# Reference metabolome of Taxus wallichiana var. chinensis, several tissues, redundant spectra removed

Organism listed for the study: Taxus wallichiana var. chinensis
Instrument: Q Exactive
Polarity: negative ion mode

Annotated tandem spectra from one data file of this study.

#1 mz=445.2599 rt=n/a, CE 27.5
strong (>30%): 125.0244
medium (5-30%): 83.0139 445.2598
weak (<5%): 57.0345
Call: Ion C26H37O6-, likely [M-H]- of C26H38O6; structure open. Confidence 0.98.
Peak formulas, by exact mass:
  445.2598 C26H37O6- (precursor)
  125.0244 C6H5O3-
  83.0139 C4H3O2-

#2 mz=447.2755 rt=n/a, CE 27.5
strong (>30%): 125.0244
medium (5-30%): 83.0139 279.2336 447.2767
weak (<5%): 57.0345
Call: Ion C26H39O6-, likely [M-H]- of C26H40O6; structure open. Confidence 0.99.
Peak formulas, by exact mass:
  447.2767 C26H39O6- (precursor)
  279.2336 C18H31O2-
  125.0244 C6H5O3-
  83.0139 C4H3O2-

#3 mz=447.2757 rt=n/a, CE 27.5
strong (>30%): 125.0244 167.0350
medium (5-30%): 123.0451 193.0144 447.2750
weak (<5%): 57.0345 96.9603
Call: Best ion formula, uncertain: C26H39O6-. Confidence 0.81.
Peak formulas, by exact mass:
  447.2750 C26H39O6- (precursor)
  193.0144 C9H5O5-
  167.0350 C8H7O4-
  125.0244 C6H5O3-
  123.0451 C7H7O2-
  57.0345 C3H5O-

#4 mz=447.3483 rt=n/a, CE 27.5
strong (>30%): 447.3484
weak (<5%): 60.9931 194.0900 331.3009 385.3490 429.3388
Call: Ion C28H47O4-, likely [M-H]- of C28H48O4; structure open. Confidence 0.79.
Peak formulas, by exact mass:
  447.3484 C28H47O4- (precursor)
  429.3388 C28H45O3- (H2O lost)
  385.3490 C27H45O- (CH2O3 lost)
  331.3009 C23H39O-
  60.9931 CHO3-
Ranked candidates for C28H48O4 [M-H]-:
  0.08 CCC1C(O)C2C3CCC(C(C)CCCCC(=O)O)C3(C)CCC2C2(C)CCC(O)CC12
  0.05 CC(C)CC1C(O)C2C3CCC(C(C)CCC(=O)O)C3(C)CCC2C2(C)CCC(O)CC12
  0.05 CC(CCCC(C)C1CCC2C3C(O)CC4CC(O)CCC4(C)C3CCC12C)CC(=O)O
  0.03 CCCCC1C(O)C2C3CCC(C(C)CCC(=O)O)C3(C)CCC2C2(C)CCC(O)CC12
  0.79 something else

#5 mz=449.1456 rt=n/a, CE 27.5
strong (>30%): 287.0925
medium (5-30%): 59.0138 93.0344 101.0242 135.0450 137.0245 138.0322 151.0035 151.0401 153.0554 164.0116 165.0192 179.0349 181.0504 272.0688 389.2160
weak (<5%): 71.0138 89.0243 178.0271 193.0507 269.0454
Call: Ion C22H25O10-, likely [M-H]- of C22H26O10; structure open. Confidence 1.00.
Peak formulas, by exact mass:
  287.0925 C16H15O5-
  269.0454 C15H9O5-
  193.0507 C10H9O4-
  181.0504 C9H9O4-
  179.0349 C9H7O4-
  165.0192 C8H5O4-
  153.0554 C8H9O3-
  151.0401 C8H7O3-
  137.0245 C7H5O3-
  135.0450 C8H7O2-
  101.0242 C4H5O3-
  93.0344 C6H5O-
  71.0138 C3H3O2-
  59.0138 C2H3O2-

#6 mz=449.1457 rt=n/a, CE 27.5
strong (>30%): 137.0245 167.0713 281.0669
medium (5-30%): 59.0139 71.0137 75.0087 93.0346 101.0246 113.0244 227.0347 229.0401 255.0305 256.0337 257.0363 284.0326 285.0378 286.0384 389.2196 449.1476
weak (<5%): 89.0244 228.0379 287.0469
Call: The ion is C22H25O10-. Confidence 1.00.
Peak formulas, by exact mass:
  449.1476 C22H25O10- (precursor)
  284.0326 C15H8O6-•
  281.0669 C13H13O7-
  227.0347 C13H7O4-
  167.0713 C9H11O3-
  137.0245 C7H5O3-
  113.0244 C5H5O3-
  101.0246 C4H5O3-
  93.0346 C6H5O-
  89.0244 C3H5O3-
  75.0087 C2H3O3-
  71.0137 C3H3O2-
  59.0139 C2H3O2-

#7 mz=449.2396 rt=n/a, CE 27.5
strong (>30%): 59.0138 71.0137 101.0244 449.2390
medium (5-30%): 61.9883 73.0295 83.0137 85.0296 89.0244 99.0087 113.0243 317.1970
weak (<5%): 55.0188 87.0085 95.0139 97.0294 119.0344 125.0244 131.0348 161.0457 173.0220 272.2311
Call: The ion is C21H37O10-. Confidence 1.00.
Peak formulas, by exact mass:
  449.2390 C21H37O10- (precursor)
  317.1970 C16H29O6-
  161.0457 C6H9O5-
  125.0244 C6H5O3-
  113.0243 C5H5O3-
  101.0244 C4H5O3-
  99.0087 C4H3O3-
  97.0294 C5H5O2-
  95.0139 C5H3O2-
  89.0244 C3H5O3-
  85.0296 C4H5O2-
  83.0137 C4H3O2-
  73.0295 C3H5O2-
  71.0137 C3H3O2-
  59.0138 C2H3O2-
  55.0188 C3H3O-

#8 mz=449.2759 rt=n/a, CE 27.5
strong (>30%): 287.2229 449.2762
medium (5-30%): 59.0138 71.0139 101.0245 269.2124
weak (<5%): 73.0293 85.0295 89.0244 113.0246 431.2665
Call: Ion C22H41O9-, likely [M-H]- of C22H42O9; structure open. Confidence 0.99.
Peak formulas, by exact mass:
  449.2762 C22H41O9- (precursor)
  431.2665 C22H39O8- (H2O lost)
  287.2229 C16H31O4-
  269.2124 C16H29O3-
  113.0246 C5H5O3-
  101.0245 C4H5O3-
  89.0244 C3H5O3-
  85.0295 C4H5O2-
  73.0293 C3H5O2-
  71.0139 C3H3O2-
  59.0138 C2H3O2-
Ranked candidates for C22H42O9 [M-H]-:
  0.05 O=C(O)CCCCCCCCCCCCCC(O)COC1OC(CO)C(O)C(O)C1O (in silico)
  0.03 O=C(O)CCCCCCCCC(O)CCCCCCOC1OC(CO)C(O)C(O)C1O (in silico)
  0.03 O=C(O)CCCCCCC(O)CCCCCCCCOC1OC(CO)C(O)C(O)C1O (in silico)
  0.03 O=C(O)CCCCCCCC(O)CCCCCCCOC1OC(CO)C(O)C(O)C1O (in silico)
  0.86 something else

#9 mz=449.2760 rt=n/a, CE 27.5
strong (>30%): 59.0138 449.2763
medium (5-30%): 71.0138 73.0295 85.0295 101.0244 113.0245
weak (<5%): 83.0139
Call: Ion C22H41O9-, likely [M-H]- of C22H42O9; structure open. Confidence 0.98.
Peak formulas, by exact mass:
  449.2763 C22H41O9- (precursor)
  113.0245 C5H5O3-
  101.0244 C4H5O3-
  85.0295 C4H5O2-
  83.0139 C4H3O2-
  73.0295 C3H5O2-
  71.0138 C3H3O2-
  59.0138 C2H3O2-

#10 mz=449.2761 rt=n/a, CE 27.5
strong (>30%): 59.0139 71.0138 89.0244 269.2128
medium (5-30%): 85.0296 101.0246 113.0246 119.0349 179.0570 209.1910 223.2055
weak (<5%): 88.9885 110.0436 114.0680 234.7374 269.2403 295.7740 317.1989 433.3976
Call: The ion is C22H41O9-. Confidence 0.95.
Peak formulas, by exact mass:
  269.2128 C16H29O3-
  209.1910 C14H25O-
  179.0570 C6H11O6-
  119.0349 C4H7O4-
  113.0246 C5H5O3-
  101.0246 C4H5O3-
  89.0244 C3H5O3-
  85.0296 C4H5O2-
  71.0138 C3H3O2-
  59.0139 C2H3O2-

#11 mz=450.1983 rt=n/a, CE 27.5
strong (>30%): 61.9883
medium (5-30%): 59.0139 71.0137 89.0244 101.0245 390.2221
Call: Precursor ion composition C19H32NO11-; no structure assigned.
Peak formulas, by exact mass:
  101.0245 C4H5O3-
  89.0244 C3H5O3-
  71.0137 C3H3O2-
  59.0139 C2H3O2-

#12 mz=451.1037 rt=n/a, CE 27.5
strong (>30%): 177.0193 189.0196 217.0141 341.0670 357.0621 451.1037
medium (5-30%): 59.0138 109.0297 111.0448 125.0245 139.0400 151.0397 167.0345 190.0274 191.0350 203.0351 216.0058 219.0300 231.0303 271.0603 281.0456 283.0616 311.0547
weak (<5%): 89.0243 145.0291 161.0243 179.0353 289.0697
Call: Ion C24H19O9-, likely [M-H]- of C24H20O9; structure open. Likely class: Flavonoids. Confidence 0.98.
Peak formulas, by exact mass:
  451.1037 C24H19O9- (precursor)
  357.0621 C18H13O8- (C6H6O lost)
  341.0670 C18H13O7-
  283.0616 C16H11O5-
  281.0456 C16H9O5-
  231.0303 C12H7O5-
  219.0300 C11H7O5-
  203.0351 C11H7O4-
  191.0350 C10H7O4-
  190.0274 C10H6O4-•
  179.0353 C9H7O4-
  177.0193 C9H5O4-
  167.0345 C8H7O4-
  161.0243 C9H5O3-
  151.0397 C8H7O3-
  145.0291 C9H5O2-
  139.0400 C7H7O3-
  125.0245 C6H5O3-
  111.0448 C6H7O2-
  109.0297 C6H5O2-
  89.0243 C3H5O3-
  59.0138 C2H3O2-
Ranked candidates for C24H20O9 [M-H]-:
  0.06 Cinchonain-Ib, O=C1CC(c2ccc(O)c(O)c2)c2c(cc(O)c3c2OC(c2ccc(O)c(O)c2)C(O)C3)O1
  0.05 O=C1CC(c2ccc(O)cc2)c2c(cc(O)c3c2OC(c2cc(O)c(O)c(O)c2)C(O)C3)O1 (in silico)
  0.03 O=C1CC(c2ccc(O)cc2)c2c(O)cc3c(c2O1)CC(O)C(c1cc(O)c(O)c(O)c1)O3 (in silico)
  0.86 something else
